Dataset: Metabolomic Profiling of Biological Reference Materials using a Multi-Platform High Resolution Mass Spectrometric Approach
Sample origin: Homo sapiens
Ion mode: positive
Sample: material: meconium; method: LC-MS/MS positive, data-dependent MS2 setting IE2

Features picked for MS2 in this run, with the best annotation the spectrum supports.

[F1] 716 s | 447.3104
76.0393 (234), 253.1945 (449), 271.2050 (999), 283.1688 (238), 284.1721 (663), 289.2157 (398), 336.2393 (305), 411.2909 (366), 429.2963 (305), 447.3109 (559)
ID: The ion is C27H43O5+. Confidence 0.93.
Peak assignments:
- 253.1945 = C19H25+
- 271.2050 = C19H27O+
- 289.2157 = C19H29O2+
- 447.3109 = C27H43O5+ precursor
Candidates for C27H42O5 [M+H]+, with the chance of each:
- CC1COC2(OC3CC4C5CCC6CC(O)CCC6(C)C5CC(O)C4(C)C3C2C)C(=O)C1 (0.19)
- CC1CC2(OC3CC4C5CCC6CC(O)CCC6(C)C5C(O)CC4(C)C3C2=O)OC1(C)C (0.06)
- CC1COC(C2(O)OC3CC4C5CCC6CC(O)CCC6(C)C5CC(=O)C4(C)C3C2C)C1 (0.05)
- CC1CCC2(OC1)OC1(O)CC3C4CCC5CC(O)CCC5(C)C4CC(=O)C3(C)C1C2C (0.04)
- something else (0.66)

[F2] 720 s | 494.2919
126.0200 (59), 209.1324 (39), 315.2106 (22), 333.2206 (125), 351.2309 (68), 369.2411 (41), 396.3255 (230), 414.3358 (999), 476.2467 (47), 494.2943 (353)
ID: The ion is C27H44NO5S+. Confidence 0.90.
Peak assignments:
- 333.2206 = C24H29O+
- 351.2309 = C24H31O2+
- 369.2411 = C24H33O3+
- 396.3255 = C27H42NO+
- 414.3358 = C27H44NO2+
- 494.2943 = C27H44NO5S+ precursor

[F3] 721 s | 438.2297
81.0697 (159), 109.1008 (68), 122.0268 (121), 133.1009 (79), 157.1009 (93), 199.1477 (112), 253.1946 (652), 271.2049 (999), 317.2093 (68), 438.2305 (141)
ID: Ion formula probably C23H36NO5S+. Confidence 0.86.
Peak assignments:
- 81.0697 = C6H9+
- 109.1008 = C8H13+
- 122.0268 = C3H8NO2S+
- 133.1009 = C10H13+
- 157.1009 = C12H13+
- 199.1477 = C15H19+
- 253.1946 = C19H25+
- 271.2049 = C19H27O+
- 438.2305 = C23H36NO5S+ precursor

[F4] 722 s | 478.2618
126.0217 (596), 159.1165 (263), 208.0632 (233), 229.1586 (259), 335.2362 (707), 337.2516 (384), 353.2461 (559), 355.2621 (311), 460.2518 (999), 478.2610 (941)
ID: The ion is C26H40NO5S+. Likely class: Steroids and steroid derivatives. May be an in-source fragment. Confidence 0.95.
Peak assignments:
- 126.0217 = C2H8NO3S+
- 159.1165 = C12H15+
- 208.0632 = C7H14NO4S+
- 229.1586 = C16H21O+
- 335.2362 = C24H31O+
- 337.2516 = C24H33O+
- 353.2461 = C24H33O2+
- 355.2621 = C24H35O2+
- 460.2518 = C26H38NO4S+
- 478.2610 = C26H40NO5S+ precursor

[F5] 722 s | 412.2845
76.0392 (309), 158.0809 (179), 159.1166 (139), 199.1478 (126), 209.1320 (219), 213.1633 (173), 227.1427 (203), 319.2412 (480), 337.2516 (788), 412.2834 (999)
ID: C26H38NO3+; most likely C26H41NO5 as [M+H-2H2O]+. No structure assigned. Likely class: Steroids and steroid derivatives. Confidence 0.90.
Peak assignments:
- 76.0392 = C2H6NO2+
- 158.0809 = C7H12NO3+
- 159.1166 = C12H15+
- 199.1478 = C15H19+
- 209.1320 = C16H17+
- 213.1633 = C16H21+
- 227.1427 = C16H19O+
- 319.2412 = C24H31+
- 337.2516 = C24H33O+
- 412.2834 = C26H38NO3+ precursor

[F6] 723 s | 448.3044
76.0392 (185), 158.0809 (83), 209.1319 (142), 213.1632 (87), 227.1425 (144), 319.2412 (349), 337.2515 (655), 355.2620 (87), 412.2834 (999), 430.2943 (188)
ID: [M+H-H2O]+ of glycocholic acid (C26H43NO6); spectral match. C12CC(O)C3(C)C(C(C)CCC(=O)NCC(=O)O)CCC3C1C(O)CC1CC(O)CCC12C No standard was run, so an isomer is possible. Belongs to Lipids and lipid-like molecules / Steroids and steroid derivatives.
Peak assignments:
- 76.0392 = C2H6NO2+
- 158.0809 = C7H12NO3+ (*C(C)CCC(=O)NCC(=O)O)
- 209.1319 = C16H17+
- 213.1632 = C16H21+
- 227.1425 = C16H19O+
- 319.2412 = C24H31+
- 337.2515 = C24H33O+
- 355.2620 = C24H35O2+
- 412.2834 = C26H38NO3+
- 430.2943 = C26H40NO4+

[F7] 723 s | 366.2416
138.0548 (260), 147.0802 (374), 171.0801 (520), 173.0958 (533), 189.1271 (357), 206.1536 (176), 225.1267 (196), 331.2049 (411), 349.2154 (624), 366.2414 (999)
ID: The ion is C24H32NO2+. Likely class: Steroids and steroid derivatives. Confidence 0.96.
Peak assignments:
- 138.0548 = C7H8NO2+
- 147.0802 = C10H11O+
- 171.0801 = C12H11O+
- 173.0958 = C12H13O+
- 189.1271 = C13H17O+
- 206.1536 = C13H20NO+
- 225.1267 = C16H17O+
- 331.2049 = C24H27O+
- 349.2154 = C24H29O2+
- 366.2414 = C24H32NO2+ precursor

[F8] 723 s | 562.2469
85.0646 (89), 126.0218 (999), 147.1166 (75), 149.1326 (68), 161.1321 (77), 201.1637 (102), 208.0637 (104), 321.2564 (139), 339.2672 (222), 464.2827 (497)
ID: Formula only (level 4): ion C26H44NO8S2+; adduct uncertain.
Peak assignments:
- 85.0646 = C5H9O+
- 126.0218 = C2H8NO3S+
- 147.1166 = C11H15+
- 149.1326 = C11H17+
- 161.1321 = C12H17+
- 201.1637 = C15H21+
- 208.0637 = C7H14NO4S+
- 321.2564 = C24H33+
- 339.2672 = C24H35O+
- 464.2827 = C26H42NO4S+

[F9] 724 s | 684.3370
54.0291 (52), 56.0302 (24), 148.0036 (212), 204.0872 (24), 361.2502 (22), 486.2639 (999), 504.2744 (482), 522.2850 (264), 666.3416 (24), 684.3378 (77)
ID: C32H55NNaO11S+; most likely C32H55NO11S as [M+Na]+. No structure assigned. Confidence 0.96.
Peak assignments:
- 486.2639 = C26H41NNaO4S+
- 504.2744 = C26H43NNaO5S+
- 522.2850 = C26H45NNaO6S+
- 684.3378 = C32H55NNaO11S+ precursor
Candidates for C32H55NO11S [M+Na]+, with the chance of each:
- CC(CCC(=O)NCCS(=O)(=O)O)C1CCC2C3CCC4CC(OC5OC(CO)C(O)C(O)C5O)CCC4(C)C3CC(O)C12C (in silico) (0.13)
- CC(CCC(=O)NCCS(=O)(=O)O)C1CCC2C3C(O)CC4CC(OC5OC(CO)C(O)C(O)C5O)CCC4(C)C3CCC12C (in silico) (0.04)
- something else (0.83)

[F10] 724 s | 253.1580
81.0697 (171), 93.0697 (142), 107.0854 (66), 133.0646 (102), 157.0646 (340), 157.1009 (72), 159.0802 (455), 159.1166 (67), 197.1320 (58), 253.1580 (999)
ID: The ion is C18H21O+. Confidence 1.00.
Peak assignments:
- 81.0697 = C6H9+
- 93.0697 = C7H9+
- 107.0854 = C8H11+
- 133.0646 = C9H9O+
- 157.0646 = C11H9O+
- 157.1009 = C12H13+
- 159.0802 = C11H11O+
- 159.1166 = C12H15+
- 197.1320 = C15H17+
- 253.1580 = C18H21O+ precursor

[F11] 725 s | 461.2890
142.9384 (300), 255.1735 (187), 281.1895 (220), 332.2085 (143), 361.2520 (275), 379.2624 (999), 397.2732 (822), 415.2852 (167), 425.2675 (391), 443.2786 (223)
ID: The ion is C27H41O6+. Likely class: Steroids and steroid derivatives. Confidence 1.00.
Peak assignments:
- 255.1735 = C18H23O+
- 281.1895 = C20H25O+
- 361.2520 = C26H33O+
- 379.2624 = C26H35O2+
- 397.2732 = C26H37O3+
- 415.2852 = C26H39O4+
- 425.2675 = C27H37O4+
- 443.2786 = C27H39O5+

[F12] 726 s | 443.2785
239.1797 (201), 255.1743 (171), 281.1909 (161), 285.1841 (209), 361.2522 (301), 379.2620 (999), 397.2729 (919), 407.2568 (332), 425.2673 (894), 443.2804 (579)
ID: The ion is C27H39O5+. Likely class: Steroids and steroid derivatives. Confidence 1.00. Co-elutes with F11, which gives this ion as a fragment: possibly formed in the source.
Peak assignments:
- 239.1797 = C18H23+
- 255.1743 = C18H23O+
- 285.1841 = C19H25O2+
- 361.2522 = C26H33O+
- 379.2620 = C26H35O2+
- 397.2729 = C26H37O3+
- 407.2568 = C27H35O3+
- 425.2673 = C27H37O4+
- 443.2804 = C27H39O5+ precursor

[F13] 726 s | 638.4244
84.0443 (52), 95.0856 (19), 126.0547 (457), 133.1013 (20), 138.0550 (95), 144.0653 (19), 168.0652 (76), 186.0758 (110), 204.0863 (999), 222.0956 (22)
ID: The ion is C35H60NO9+. Confidence 0.95.
Peak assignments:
- 84.0443 = C4H6NO+
- 126.0547 = C6H8NO2+
- 138.0550 = C7H8NO2+
- 168.0652 = C8H10NO3+
- 186.0758 = C8H12NO4+
- 204.0863 = C8H14NO5+

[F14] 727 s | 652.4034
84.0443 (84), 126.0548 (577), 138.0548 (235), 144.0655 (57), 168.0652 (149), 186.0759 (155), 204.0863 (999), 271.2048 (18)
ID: The ion is C35H58NO10+. Likely class: Steroids and steroid derivatives. Confidence 0.97.
Peak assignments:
- 84.0443 = C4H6NO+
- 126.0548 = C6H8NO2+
- 138.0548 = C7H8NO2+
- 144.0655 = C6H10NO3+
- 168.0652 = C8H10NO3+
- 186.0759 = C8H12NO4+
- 204.0863 = C8H14NO5+

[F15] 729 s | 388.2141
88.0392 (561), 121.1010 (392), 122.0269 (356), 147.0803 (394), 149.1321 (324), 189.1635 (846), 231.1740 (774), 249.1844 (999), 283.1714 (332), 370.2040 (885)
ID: C19H34NO5S+; most likely C19H33NO5S as [M+H]+. No structure assigned. Confidence 0.95.
Peak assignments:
- 88.0392 = C3H6NO2+
- 121.1010 = C9H13+
- 122.0269 = C3H8NO2S+
- 147.0803 = C10H11O+
- 149.1321 = C11H17+
- 189.1635 = C14H21+
- 231.1740 = C16H23O+
- 249.1844 = C16H25O2+
- 283.1714 = C16H27O2S+
- 370.2040 = C19H32NO4S+

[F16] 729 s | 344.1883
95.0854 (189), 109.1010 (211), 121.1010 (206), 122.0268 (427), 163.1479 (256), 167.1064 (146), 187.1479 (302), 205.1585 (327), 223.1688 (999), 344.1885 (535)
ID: C17H30NO4S+; most likely C17H29NO4S as [M+H]+. No structure assigned. Likely class: Carboxylic acids and derivatives. Confidence 0.85.
Peak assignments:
- 95.0854 = C7H11+
- 109.1010 = C8H13+
- 121.1010 = C9H13+
- 122.0268 = C3H8NO2S+
- 163.1479 = C12H19+
- 167.1064 = C10H15O2+
- 187.1479 = C14H19+
- 205.1585 = C14H21O+
- 223.1688 = C14H23O2+
- 344.1885 = C17H30NO4S+ precursor

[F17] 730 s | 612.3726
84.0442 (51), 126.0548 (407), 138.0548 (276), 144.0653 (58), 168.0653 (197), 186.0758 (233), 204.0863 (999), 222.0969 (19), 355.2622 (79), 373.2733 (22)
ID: C32H54NO10+; most likely C32H53NO10 as [M+H]+. No structure assigned. Likely class: Steroids and steroid derivatives. Confidence 0.99.
Peak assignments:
- 84.0442 = C4H6NO+
- 126.0548 = C6H8NO2+
- 138.0548 = C7H8NO2+
- 144.0653 = C6H10NO3+
- 168.0653 = C8H10NO3+
- 186.0758 = C8H12NO4+
- 204.0863 = C8H14NO5+
- 355.2622 = C24H35O2+
Candidates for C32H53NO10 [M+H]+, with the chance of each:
- CC(=O)NC1C(OC2CCC3(C)C(C2)C(O)C(O)C2C4CCC(C(C)CCC(=O)O)C4(C)CCC23)OC(CO)C(O)C1O (0.17)
- CC(=O)NC1C(OC2CCC3(C)C(C2)CC(O)C2C3CC(O)C3(C)C(C(C)CCC(=O)O)CCC23)OC(CO)C(O)C1O (0.11)
- CC(=O)NC1C(OC2C(O)C3C4CCC(C(C)CCC(=O)O)C4(C)CCC3C3(C)CCC(O)CC23)OC(CO)C(O)C1O (in silico) (0.06)
- something else (0.66)

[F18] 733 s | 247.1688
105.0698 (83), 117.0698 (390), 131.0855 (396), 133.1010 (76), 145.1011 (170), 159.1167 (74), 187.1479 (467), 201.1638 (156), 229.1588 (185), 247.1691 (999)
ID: The ion is C16H23O2+. Confidence 1.00.
Peak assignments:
- 105.0698 = C8H9+
- 117.0698 = C9H9+
- 131.0855 = C10H11+
- 133.1010 = C10H13+
- 145.1011 = C11H13+
- 159.1167 = C12H15+
- 187.1479 = C14H19+
- 201.1638 = C15H21+
- 229.1588 = C16H21O+
- 247.1691 = C16H23O2+ precursor

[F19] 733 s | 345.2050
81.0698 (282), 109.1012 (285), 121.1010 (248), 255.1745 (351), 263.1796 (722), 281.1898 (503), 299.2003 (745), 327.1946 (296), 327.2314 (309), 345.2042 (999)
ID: The ion is C21H29O4+. Confidence 0.99.
Peak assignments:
- 81.0698 = C6H9+
- 109.1012 = C8H13+
- 121.1010 = C9H13+
- 255.1745 = C18H23O+
- 263.1796 = C20H23+
- 281.1898 = C20H25O+
- 299.2003 = C20H27O2+
- 327.1946 = C21H27O3+
- 345.2042 = C21H29O4+ precursor

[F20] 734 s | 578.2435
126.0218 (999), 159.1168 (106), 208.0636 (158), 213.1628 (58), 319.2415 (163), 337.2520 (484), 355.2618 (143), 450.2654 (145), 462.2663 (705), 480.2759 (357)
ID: The ion is C26H44NO9S2+. Likely class: Steroids and steroid derivatives. Confidence 1.00.
Peak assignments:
- 126.0218 = C2H8NO3S+
- 159.1168 = C12H15+
- 208.0636 = C7H14NO4S+
- 213.1628 = C16H21+
- 319.2415 = C24H31+
- 337.2520 = C24H33O+
- 355.2618 = C24H35O2+
- 450.2654 = C25H40NO4S+
- 480.2759 = C26H42NO5S+

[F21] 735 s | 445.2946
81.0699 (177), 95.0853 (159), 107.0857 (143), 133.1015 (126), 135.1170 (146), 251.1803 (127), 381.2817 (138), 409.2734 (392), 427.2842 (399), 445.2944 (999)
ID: The ion is C27H41O5+. Confidence 0.99.
Peak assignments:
- 81.0699 = C6H9+
- 95.0853 = C7H11+
- 107.0857 = C8H11+
- 133.1015 = C10H13+
- 135.1170 = C10H15+
- 409.2734 = C27H37O3+
- 427.2842 = C27H39O4+
- 445.2944 = C27H41O5+ precursor

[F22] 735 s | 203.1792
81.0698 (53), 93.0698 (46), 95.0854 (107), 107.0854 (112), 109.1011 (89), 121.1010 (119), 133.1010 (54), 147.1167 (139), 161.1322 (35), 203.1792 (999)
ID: The ion is C15H23+. Confidence 1.00.
Peak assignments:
- 81.0698 = C6H9+
- 93.0698 = C7H9+
- 95.0854 = C7H11+
- 107.0854 = C8H11+
- 109.1011 = C8H13+
- 121.1010 = C9H13+
- 133.1010 = C10H13+
- 147.1167 = C11H15+
- 161.1322 = C12H17+
- 203.1792 = C15H23+ precursor

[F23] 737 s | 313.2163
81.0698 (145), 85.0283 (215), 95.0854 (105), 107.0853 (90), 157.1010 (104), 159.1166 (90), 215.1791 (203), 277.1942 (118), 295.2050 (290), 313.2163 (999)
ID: The ion is C21H29O2+. Confidence 1.00.
Peak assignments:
- 81.0698 = C6H9+
- 85.0283 = C4H5O2+
- 95.0854 = C7H11+
- 107.0853 = C8H11+
- 157.1010 = C12H13+
- 159.1166 = C12H15+
- 215.1791 = C16H23+
- 277.1942 = C21H25+
- 295.2050 = C21H27O+
- 313.2163 = C21H29O2+ precursor

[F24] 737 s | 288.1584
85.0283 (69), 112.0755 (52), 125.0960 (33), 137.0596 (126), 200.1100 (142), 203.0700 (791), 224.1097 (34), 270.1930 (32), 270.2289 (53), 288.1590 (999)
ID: The ion is C17H22NO3+. Confidence 0.99.
Peak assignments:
- 85.0283 = C4H5O2+
- 112.0755 = C6H10NO+
- 125.0960 = C8H13O+
- 137.0596 = C8H9O2+
- 203.0700 = C12H11O3+
- 288.1590 = C17H22NO3+ precursor

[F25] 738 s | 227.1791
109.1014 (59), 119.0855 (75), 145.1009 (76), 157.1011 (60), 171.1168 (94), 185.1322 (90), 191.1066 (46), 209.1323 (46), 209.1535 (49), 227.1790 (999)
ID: The ion is C17H23+. Confidence 0.99.
Peak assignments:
- 109.1014 = C8H13+
- 119.0855 = C9H11+
- 145.1009 = C11H13+
- 157.1011 = C12H13+
- 171.1168 = C13H15+
- 185.1322 = C14H17+
- 227.1790 = C17H23+ precursor

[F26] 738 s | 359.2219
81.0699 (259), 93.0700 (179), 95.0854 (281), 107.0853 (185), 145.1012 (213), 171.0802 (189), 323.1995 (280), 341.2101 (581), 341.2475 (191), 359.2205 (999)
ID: The ion is C22H31O4+. Confidence 1.00.
Peak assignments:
- 81.0699 = C6H9+
- 93.0700 = C7H9+
- 95.0854 = C7H11+
- 107.0853 = C8H11+
- 145.1012 = C11H13+
- 171.0802 = C12H11O+
- 323.1995 = C22H27O2+
- 341.2101 = C22H29O3+
- 359.2205 = C22H31O4+ precursor

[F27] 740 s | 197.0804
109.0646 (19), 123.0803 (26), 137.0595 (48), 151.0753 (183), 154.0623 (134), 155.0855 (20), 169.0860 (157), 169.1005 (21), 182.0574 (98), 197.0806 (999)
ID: C10H13O4+; most likely C10H12O4 as [M+H]+. No structure assigned. Confidence 0.97.
Peak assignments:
- 109.0646 = C7H9O+
- 123.0803 = C8H11O+
- 137.0595 = C8H9O2+
- 151.0753 = C9H11O2+
- 154.0623 = C8H10O3+•
- 169.0860 = C9H13O3+
- 182.0574 = C9H10O4+•
- 197.0806 = C10H13O4+ precursor
Candidates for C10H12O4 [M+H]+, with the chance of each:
- 2,6-dimethoxy-3,5-dimethylcyclohexa-2,5-diene-1,4-dione, COC1=C(C)C(=O)C(C)=C(OC)C1=O (0.07)
- Aurantiogliocladin, COC1=C(OC)C(=O)C(C)=C(C)C1=O (0.05)
- 4,5-dimethoxy-3,6-dimethylcyclohexa-3,5-diene-1,2-dione, COC1=C(C)C(=O)C(=O)C(C)=C1OC (0.04)
- something else (0.84)

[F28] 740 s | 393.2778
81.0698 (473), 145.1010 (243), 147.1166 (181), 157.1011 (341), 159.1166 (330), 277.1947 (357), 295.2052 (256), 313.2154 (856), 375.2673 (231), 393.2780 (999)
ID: The ion is C27H37O2+. Confidence 0.97.
Peak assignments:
- 81.0698 = C6H9+
- 145.1010 = C11H13+
- 147.1166 = C11H15+
- 157.1011 = C12H13+
- 159.1166 = C12H15+
- 277.1947 = C21H25+
- 295.2052 = C21H27O+
- 313.2154 = C21H29O2+
- 375.2673 = C27H35O+
- 393.2780 = C27H37O2+ precursor

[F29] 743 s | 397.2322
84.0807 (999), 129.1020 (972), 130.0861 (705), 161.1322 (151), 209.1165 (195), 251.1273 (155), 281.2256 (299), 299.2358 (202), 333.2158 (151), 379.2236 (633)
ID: C20H33N2O6+; most likely C20H32N2O6 as [M+H]+. No structure assigned. Confidence 0.87.
Peak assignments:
- 84.0807 = C5H10N+
- 129.1020 = C6H13N2O+
- 130.0861 = C6H12NO2+
- 161.1322 = C12H17+
- 209.1165 = C12H17O3+
- 251.1273 = C14H19O4+
- 333.2158 = C19H29N2O3+
- 379.2236 = C20H31N2O5+

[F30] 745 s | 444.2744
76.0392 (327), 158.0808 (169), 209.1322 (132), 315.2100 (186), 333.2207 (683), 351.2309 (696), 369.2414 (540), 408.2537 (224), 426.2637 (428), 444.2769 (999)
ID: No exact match. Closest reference: glycohyocholic acid, CC(CCC(=O)NCC(=O)O)C1CCC2C3C(O)C(O)C4CC(O)CCC4(C)C3CCC12C ([M+H-H2O]+ 448.3057), shifted by -4.0313 (-H4). Ion formula C26H38NO5+. The scaffold is a hypothesis.
Peak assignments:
- 76.0392 = C2H6NO2+
- 158.0808 = C7H12NO3+
- 209.1322 = C16H17+
- 315.2100 = C24H27+
- 333.2207 = C24H29O+
- 351.2309 = C24H31O2+
- 369.2414 = C24H33O3+
- 408.2537 = C26H34NO3+
- 426.2637 = C26H36NO4+
- 444.2769 = C26H38NO5+ precursor

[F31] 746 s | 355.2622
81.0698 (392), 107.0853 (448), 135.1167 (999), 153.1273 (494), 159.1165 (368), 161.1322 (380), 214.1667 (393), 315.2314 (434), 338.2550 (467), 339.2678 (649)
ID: The ion is C24H35O2+. Confidence 0.97.
Peak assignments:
- 81.0698 = C6H9+
- 107.0853 = C8H11+
- 135.1167 = C10H15+
- 153.1273 = C10H17O+
- 159.1165 = C12H15+
- 161.1322 = C12H17+
- 315.2314 = C21H31O2+

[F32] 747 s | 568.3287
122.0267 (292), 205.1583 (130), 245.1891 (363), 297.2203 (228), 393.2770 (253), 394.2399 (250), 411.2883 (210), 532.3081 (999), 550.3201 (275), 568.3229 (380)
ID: Ion formula probably C30H50NO7S+. Confidence 0.82.
Peak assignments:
- 122.0267 = C3H8NO2S+
- 205.1583 = C14H21O+
- 245.1891 = C17H25O+
- 297.2203 = C21H29O+
- 393.2770 = C27H37O2+
- 394.2399 = C22H36NO3S+
- 411.2883 = C27H39O3+
- 532.3081 = C30H46NO5S+
- 550.3201 = C30H48NO6S+
- 568.3229 = C30H50NO7S+ precursor

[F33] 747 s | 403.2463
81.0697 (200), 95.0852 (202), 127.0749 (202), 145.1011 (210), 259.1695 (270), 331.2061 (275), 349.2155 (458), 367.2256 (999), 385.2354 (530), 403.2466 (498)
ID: C24H35O5+; most likely C24H34O5 as [M+H]+. No structure assigned. Confidence 0.72.
Peak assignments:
- 81.0697 = C6H9+
- 95.0852 = C7H11+
- 127.0749 = C7H11O2+
- 145.1011 = C11H13+
- 259.1695 = C17H23O2+
- 331.2061 = C24H27O+
- 349.2155 = C24H29O2+
- 367.2256 = C24H31O3+
- 385.2354 = C24H33O4+
- 403.2466 = C24H35O5+ precursor

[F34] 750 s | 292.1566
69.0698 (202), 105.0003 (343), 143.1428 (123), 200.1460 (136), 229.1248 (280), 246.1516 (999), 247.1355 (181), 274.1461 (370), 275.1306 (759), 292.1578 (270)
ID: C13H26NO4S+; most likely C13H25NO4S as [M+H]+. No structure assigned. Likely class: Carboxylic acids and derivatives. Confidence 0.99.
Peak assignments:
- 69.0698 = C5H9+
- 105.0003 = C3H5O2S+
- 143.1428 = C9H19O+
- 200.1460 = C11H22NS+
- 229.1248 = C12H21O2S+
- 246.1516 = C12H24NO2S+
- 247.1355 = C12H23O3S+
- 274.1461 = C13H24NO3S+
- 275.1306 = C13H23O4S+
- 292.1578 = C13H26NO4S+ precursor
Candidates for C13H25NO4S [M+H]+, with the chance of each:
- CCCCCCCCC(SCC(N)C(=O)O)C(=O)O (in silico) (0.11)
- something else (0.89)

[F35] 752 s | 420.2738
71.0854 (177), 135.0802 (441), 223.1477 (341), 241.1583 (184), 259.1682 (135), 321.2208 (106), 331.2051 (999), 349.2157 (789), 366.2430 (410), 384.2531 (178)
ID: The ion is C24H38NO5+. Confidence 0.99.
Peak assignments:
- 71.0854 = C5H11+
- 135.0802 = C9H11O+
- 223.1477 = C17H19+
- 241.1583 = C17H21O+
- 259.1682 = C17H23O2+
- 321.2208 = C23H29O+
- 331.2051 = C24H27O+
- 349.2157 = C24H29O2+
- 366.2430 = C24H32NO2+
- 384.2531 = C24H34NO3+

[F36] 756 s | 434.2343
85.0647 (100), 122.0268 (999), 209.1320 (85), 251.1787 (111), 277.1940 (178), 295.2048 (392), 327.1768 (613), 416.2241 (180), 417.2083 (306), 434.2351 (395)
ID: The ion is C24H36NO4S+. Confidence 0.93.
Peak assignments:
- 85.0647 = C5H9O+
- 122.0268 = C3H8NO2S+
- 209.1320 = C16H17+
- 251.1787 = C19H23+
- 277.1940 = C21H25+
- 295.2048 = C21H27O+
- 327.1768 = C21H27OS+
- 416.2241 = C24H34NO3S+
- 417.2083 = C24H33O4S+
- 434.2351 = C24H36NO4S+ precursor

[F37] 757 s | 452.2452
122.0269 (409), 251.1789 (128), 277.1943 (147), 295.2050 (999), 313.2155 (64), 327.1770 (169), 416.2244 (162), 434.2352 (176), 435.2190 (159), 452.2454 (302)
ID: Ion formula probably C24H38NO5S+. Likely class: Steroids and steroid derivatives. Confidence 0.82.
Peak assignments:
- 122.0269 = C3H8NO2S+
- 251.1789 = C19H23+
- 277.1943 = C21H25+
- 295.2050 = C21H27O+
- 313.2155 = C21H29O2+
- 327.1770 = C21H27OS+
- 416.2244 = C24H34NO3S+
- 434.2352 = C24H36NO4S+
- 435.2190 = C24H35O5S+
- 452.2454 = C24H38NO5S+ precursor

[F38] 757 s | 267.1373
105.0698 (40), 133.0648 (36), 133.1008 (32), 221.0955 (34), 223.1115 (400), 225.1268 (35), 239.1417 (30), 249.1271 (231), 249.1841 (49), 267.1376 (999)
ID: The ion is C18H19O2+. Confidence 1.00.
Peak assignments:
- 105.0698 = C8H9+
- 133.0648 = C9H9O+
- 133.1008 = C10H13+
- 221.0955 = C16H13O+
- 223.1115 = C16H15O+
- 225.1268 = C16H17O+
- 249.1271 = C18H17O+
- 267.1376 = C18H19O2+ precursor
